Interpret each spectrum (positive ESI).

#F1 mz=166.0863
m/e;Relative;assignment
56.9652;2;
74.0239;6;C2H4NO2+
84.9597;32;
102.9702;8;
103.0540;3;
107.0490;3;
120.0807;100;C8H10N+ phenylalanine immonium
120.9807;5;
121.0648;4;
121.0839;4;
131.0491;3;
138.0549;2;
142.9671;2;
143.9969;2;
166.0857;13;precursor
Interpretation: Best structure, with high confidence: Phenylalanine, NC(Cc1ccccc1)C(=O)O (C9H11NO2, [M+H]+). Likely class: Carboxylic acids and derivatives. Estimated probability 0.91. Retention time: 69 s.
Candidates for C9H11NO2 [M+H]+, with the chance of each: 91% Phenylalanine, NC(Cc1ccccc1)C(=O)O | 9% none of these

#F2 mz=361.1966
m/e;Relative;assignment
70.0654;11;C4H8N+
86.0965;22;C5H12N+
100.0757;11;C5H10NO+
116.0705;19;C5H10NO2+
118.0861;10;C5H12NO2+
128.0705;100;C6H10NO2+
129.0742;12;
132.1016;9;C6H14NO2+
164.1071;42;C10H14NO+
166.1226;12;C10H16NO+
182.1174;11;C10H16NO2+
194.0810;9;C10H12NO3+
200.1280;86;C10H18NO3+
218.1389;17;C10H20NO4+
307.1644;95;C16H23N2O4+
325.1754;57;C16H25N2O5+
343.1863;12;C16H27N2O6+
361.1982;11;precursor
Interpretation: Best ion formula, uncertain: C16H29N2O7+. Estimated probability 0.54. Retention time: 67 s.

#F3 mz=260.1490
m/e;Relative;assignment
70.0654;7;C4H8N+
72.0810;4;C4H10N+
84.0808;11;C5H10N+
86.0601;6;C4H8NO+
86.0965;21;C5H12N+
102.0550;7;C4H8NO2+
115.0389;4;C5H7O3+
126.0550;12;C6H8NO2+
132.0291;5;C4H6NO4+
137.0595;5;C8H9O2+
146.0811;57;C6H12NO3+
147.0847;6;
154.1224;5;C9H16NO+
182.1175;17;C10H16NO2+
200.1278;4;C10H18NO3+
214.1436;100;C11H20NO3+
215.1469;5;
260.1483;16;precursor
Interpretation: Likely formula C12H21NO5 ([M+H]+, ion C12H22NO5+). Likely class: Carboxylic acids and derivatives. Estimated probability 0.97. Retention time: 81 s.

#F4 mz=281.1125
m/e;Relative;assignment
70.0290;17;C3H4NO+
70.0654;4;
74.0238;5;
88.0393;21;C3H6NO2+
91.0541;5;C7H7+ benzyl/tropylium
120.0808;100;C8H10N+ phenylalanine immonium
121.0841;4;
130.0650;4;C9H8N+
131.0490;4;C9H7O+
149.0598;4;C9H9O2+ from *C(Cc1ccccc1)C(=O)O
166.0863;63;C9H12NO2+ from *NC(Cc1ccccc1)C(=O)O
175.0866;15;C10H11N2O+
200.0704;18;C12H10NO2+
217.0971;4;C12H13N2O2+
221.0922;8;C11H13N2O3+ from *C(N)C(=O)NC(Cc1ccccc1)C(=O)O
235.1076;33;C12H15N2O3+
246.0758;9;C13H12NO4+
281.1148;9;precursor
Interpretation: [M+H]+, C13H16N2O5, NC(CC(=O)O)C(=O)NC(Cc1ccccc1)C(=O)O, Asp-Phe [level 2]. Class: Carboxylic acids and derivatives. Retention time: 62 s.

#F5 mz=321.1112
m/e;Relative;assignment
56.0499;16;C3H6N+
61.0111;14;C2H5S+
70.0654;19;C4H8N+
72.0811;4;
84.0445;26;C4H6NO+
84.0808;6;C5H10N+
86.0964;5;C5H12N+
98.0600;25;C5H8NO+
102.0549;26;C4H8NO2+
104.0528;57;C4H10NS+
116.0706;5;C5H10NO2+
118.0862;7;C5H12NO2+
130.0499;41;C5H8NO3+
136.0618;7;
137.0458;13;
146.0634;45;C6H12NOS+
148.0604;100;C5H10NO4+
174.0583;15;C7H12NO2S+
Interpretation: Likely formula C12H20N2O6S ([M+H]+, ion C12H21N2O6S+). Likely class: Carboxylic acids and derivatives. Estimated probability 0.98. Retention time: 60 s.
Candidates for C12H20N2O6S [M+H]+, with the chance of each: 23% CSCCC(NC(C)=O)C(=O)NC(CCC(=O)O)C(=O)O (in silico) | 77% none of these

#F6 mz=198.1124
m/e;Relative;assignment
55.0183;6;C3H3O+
69.0338;18;C4H5O+
69.0702;15;C5H9+
70.0654;6;C4H8N+
72.0809;6;C4H10N+
81.0337;8;C5H5O+
84.0445;20;C4H6NO+
85.0286;13;C4H5O2+
86.0965;17;C5H12N+
93.0699;6;C7H9+
95.0856;7;C7H11+
96.0443;45;C5H6NO+
110.0601;6;C6H8NO+
134.0961;8;C9H12N+
142.0500;27;C6H8NO3+
152.1070;100;C9H14NO+
174.9854;6;
198.1119;38;precursor
Interpretation: Composition C10H16NO3+; not identified further. Estimated probability 0.98. Retention time: 63 s.

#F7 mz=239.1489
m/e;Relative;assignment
70.0654;3;
73.0287;8;C3H5O2+
84.0807;5;
87.0441;3;
89.0597;100;C4H9O2+
91.0542;3;
123.0439;3;
133.0858;33;C6H13O3+
137.0458;10;
147.0802;6;
175.0757;6;
177.1124;4;
192.1289;3;
193.0866;3;
195.1225;10;C8H19O5+
199.0052;4;
203.0707;4;
239.1467;10;precursor
Interpretation: Likely formula C10H22O6 ([M+H]+, ion C10H23O6+). Likely class: Organooxygen compounds. Estimated probability 0.94. Retention time: 72 s.
Candidates for C10H22O6 [M+H]+, with the chance of each: 30% pentaethylene glycol, OCCOCCOCCOCCOCCO | 70% none of these

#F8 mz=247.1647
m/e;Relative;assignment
56.0499;4;C3H6N+
70.0290;9;C3H4NO+
72.0810;8;C4H10N+
74.0238;5;C2H4NO2+
74.0602;5;C3H8NO+
81.0335;4;C5H5O+
86.0965;100;C5H12N+
88.0393;5;C3H6NO2+
104.0527;5;
116.0706;18;C5H10NO2+
118.0862;4;C5H12NO2+
132.1019;18;C6H14NO2+
134.0811;40;C5H12NO3+
144.0655;4;C6H10NO3+
146.0601;4;
188.0707;10;
189.0742;4;
201.1230;23;C9H17N2O3+
Interpretation: Composition C11H23N2O4+; not identified further. Likely class: Carboxylic acids and derivatives. Estimated probability 1.00. Retention time: 50 s.

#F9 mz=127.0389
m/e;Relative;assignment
56.9652;4;
69.0338;3;
75.0099;2;
81.0336;36;C5H5O+
81.0700;5;
82.0652;4;
84.0150;11;
84.9597;20;
93.0203;6;
99.0440;2;
102.9702;6;
109.0284;100;C6H5O2+
110.0315;4;
120.9808;3;
127.0390;20;precursor
Interpretation: Composition C6H7O3+; not identified further. Estimated probability 1.00. Retention time: 66 s.

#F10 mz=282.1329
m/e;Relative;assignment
70.0654;7;C4H8N+
72.0809;3;C4H10N+
84.0808;6;C5H10N+
86.0964;5;C5H12N+
87.0441;5;C4H7O2+
89.0597;13;C4H9O2+
110.0713;4;
116.0707;3;C5H10NO2+
124.0869;3;
129.1021;4;
133.0858;6;C6H13O3+
136.0758;4;C8H10NO+
138.0549;12;C7H8NO2+
156.0769;3;
167.0577;11;C8H9NO3+•
236.0919;4;C12H14NO4+
254.1017;12;C12H16NO5+
282.1331;100;precursor
Interpretation: Best ion formula, uncertain: C14H20NO5+. Estimated probability 0.53. Retention time: 82 s.

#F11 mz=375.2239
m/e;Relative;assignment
70.0654;60;C4H8N+
72.0810;100;C4H10N+
84.0444;11;C4H6NO+
84.0809;12;C5H10N+
86.0965;98;C5H12N+
116.0705;13;C5H10NO2+
118.0861;14;C5H12NO2+
129.1021;14;C6H13N2O+
132.1020;10;C6H14NO2+
136.0755;25;C8H10NO+
143.1178;47;C7H15N2O+
171.1129;20;C8H15N2O2+
173.1285;12;C8H17N2O2+
189.1228;9;C8H17N2O3+
205.1185;20;C8H17N2O4+
213.1235;33;C10H17N2O3+
233.1288;17;C13H17N2O2+
261.1226;12;C14H17N2O3+
Interpretation: Composition C16H31N4O6+; not identified further. Estimated probability 0.90. Retention time: 68 s.

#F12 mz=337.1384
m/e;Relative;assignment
116.0706;19;C5H10NO2+
120.0807;18;C8H10N+
130.0652;28;C9H8N+
132.0809;20;C9H10N+
142.0500;17;C6H8NO3+
144.0807;22;C10H10N+
146.0600;46;C9H8NO+
156.0808;25;C11H10N+
168.0809;18;C12H10N+
188.0550;31;C7H10NO5+
188.0707;100;C11H10NO2+
202.0860;17;C12H12NO2+
228.1035;16;
229.0972;79;C13H13N2O2+
246.1123;20;C14H16NO3+
301.1173;24;C16H17N2O4+
302.1013;58;C16H16NO5+
319.1287;32;C16H19N2O5+
Interpretation: Likely formula C16H20N2O6 ([M+H]+, ion C16H21N2O6+). Estimated probability 0.93. Retention time: 58 s.

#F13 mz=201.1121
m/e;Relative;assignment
55.0183;5;C3H3O+
57.0339;13;C3H5O+
67.0546;15;C5H7+
70.0655;6;
79.0544;9;C6H7+
81.0700;100;C6H9+
85.0649;8;C5H9O+
86.0964;6;
109.0648;42;C7H9O+
123.0442;8;C7H7O2+
127.0753;16;C7H11O2+
129.0545;18;C6H9O3+
131.0161;8;
132.0109;5;
154.0864;10;
183.0327;7;
183.1013;10;C10H15O3+
201.1112;6;precursor
Interpretation: Composition C10H17O4+; not identified further. Estimated probability 1.00. Retention time: 75 s.

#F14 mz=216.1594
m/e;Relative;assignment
86.0965;18;C5H12N+
88.0393;100;C3H6NO2+
93.0697;2;
98.0964;3;
116.1072;3;
135.0803;2;
141.0473;3;
144.0809;3;
144.1019;33;C7H14NO2+
145.0758;3;
170.1539;8;C10H20NO+
173.1073;11;
216.1593;5;precursor
Interpretation: Likely formula C11H21NO3 ([M+H]+, ion C11H22NO3+). Likely class: Carboxylic acids and derivatives. Estimated probability 0.91. Retention time: 69 s.

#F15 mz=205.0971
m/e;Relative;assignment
118.0650;8;C8H8N+
132.0807;5;C9H10N+
144.0808;13;C10H10N+
146.0600;78;C9H8NO+
147.0634;3;
159.0917;9;C10H11N2+
170.0599;4;C11H8NO+
188.0706;100;C11H10NO2+
189.0739;5;
Interpretation: [M+H]+, C11H12N2O2, NC(Cc1c[nH]c2ccccc12)C(=O)O, Tryptophan [level 2] The isomer O=C(O)CNCc1c[nH]c2ccccc12 fits about as well. Class: Organoheterocyclic compounds / Indoles and derivatives. Retention time: 53 s.

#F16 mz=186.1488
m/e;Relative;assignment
60.0448;44;C2H6NO+
67.0545;7;C5H7+
69.0701;4;C5H9+
94.0650;10;C6H8N+
95.0491;43;C6H7O+
95.0854;4;
107.0854;8;C8H11+
109.1011;100;C8H13+
110.1045;4;
113.0596;5;C6H9O2+
126.0549;4;
126.1277;4;C8H16N+
127.1117;6;C8H15O+
139.1118;17;C9H15O+
140.1433;4;
151.1117;44;C10H15O+
168.1383;61;C10H18NO+
186.1487;51;precursor
Interpretation: Composition C10H20NO2+; not identified further. Estimated probability 1.00. Retention time: 65 s.

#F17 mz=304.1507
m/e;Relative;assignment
70.0654;16;C4H8N+
72.0810;15;C4H10N+
74.0603;11;C3H8NO+
86.0965;100;C5H12N+
88.0394;10;C3H6NO2+
100.0755;10;C5H10NO+
118.0861;12;C5H12NO2+
127.0501;22;C5H7N2O2+
132.1019;48;C6H14NO2+
143.1178;16;C7H15N2O+
145.0607;26;C5H9N2O3+
145.0970;15;C6H13N2O2+
159.1127;13;C7H15N2O2+
173.0558;18;C6H9N2O4+
173.0920;15;C7H13N2O3+
189.1233;17;C8H17N2O3+
194.0808;14;C10H12NO3+
240.1356;20;
Interpretation: Likely formula C12H21N3O6 ([M+H]+, ion C12H22N3O6+). Likely class: Polypeptides. Estimated probability 0.95. Retention time: 52 s.
Candidates for C12H21N3O6 [M+H]+, with the chance of each: 6% Asp-Gly-Ile, CCC(C)C(NC(=O)CNC(=O)C(N)CC(=O)O)C(=O)O | 5% Asp-Gly-Leu, CC(C)CC(NC(=O)CNC(=O)C(N)CC(=O)O)C(=O)O | 89% none of these

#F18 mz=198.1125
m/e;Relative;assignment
55.0183;4;
69.0337;11;C4H5O+
69.0701;15;C5H9+
79.0543;3;
84.0444;27;C4H6NO+
85.0285;7;C4H5O2+
86.0964;17;C5H12N+
88.0393;4;
96.0443;32;C5H6NO+
97.0648;4;C6H9O+
107.0854;3;
110.0598;4;C6H8NO+
134.0963;9;C9H12N+
142.0498;19;C6H8NO3+
152.1069;100;C9H14NO+
153.1106;4;
170.1177;3;
198.1123;33;precursor
Interpretation: Composition C10H16NO3+; not identified further. Estimated probability 0.98. Retention time: 85 s.

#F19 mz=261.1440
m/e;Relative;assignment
84.0445;38;C4H6NO+
86.0602;3;C4H8NO+
86.0965;100;C5H12N+
102.0549;3;C4H8NO2+
130.0499;16;C5H8NO3+
132.1019;68;C6H14NO2+
142.0499;3;C6H8NO3+
150.0582;3;
167.0814;3;
169.0859;2;C9H13O3+
198.1123;16;C10H16NO3+
214.1437;8;
244.1177;15;C11H18NO5+
261.1462;15;precursor
Interpretation: [M+H]+ of gamma-Glutamylleucine (C11H20N2O5); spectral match. C(C)(C)CC(NC(=O)CCC(N)C(=O)O)C(=O)O A positional isomer or stereoisomer could give the same spectrum. Class: Organic acids and derivatives / Carboxylic acids and derivatives. Retention time: 63 s.

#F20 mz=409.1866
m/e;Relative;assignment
144.0807;3;
146.0600;19;C9H8NO+
159.0917;3;
188.0706;100;C11H10NO2+
189.0738;5;
205.0972;29;C11H13N2O2+
Interpretation: Composition C22H25N4O4+; not identified further. Likely class: Indoles and derivatives. Estimated probability 0.99. Retention time: 56 s.
Candidates for C11H12N2O2 [2M+H]+, with the chance of each: 30% Tryptophan, NC(Cc1c[nH]c2ccccc12)C(=O)O | 70% none of these

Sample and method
Source given for the study: environmental samples
MS platform: Q Exactive
Preparation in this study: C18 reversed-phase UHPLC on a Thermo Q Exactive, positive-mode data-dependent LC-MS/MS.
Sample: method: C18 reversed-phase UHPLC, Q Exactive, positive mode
Project: EMP 500 Metabolomics
Keywords: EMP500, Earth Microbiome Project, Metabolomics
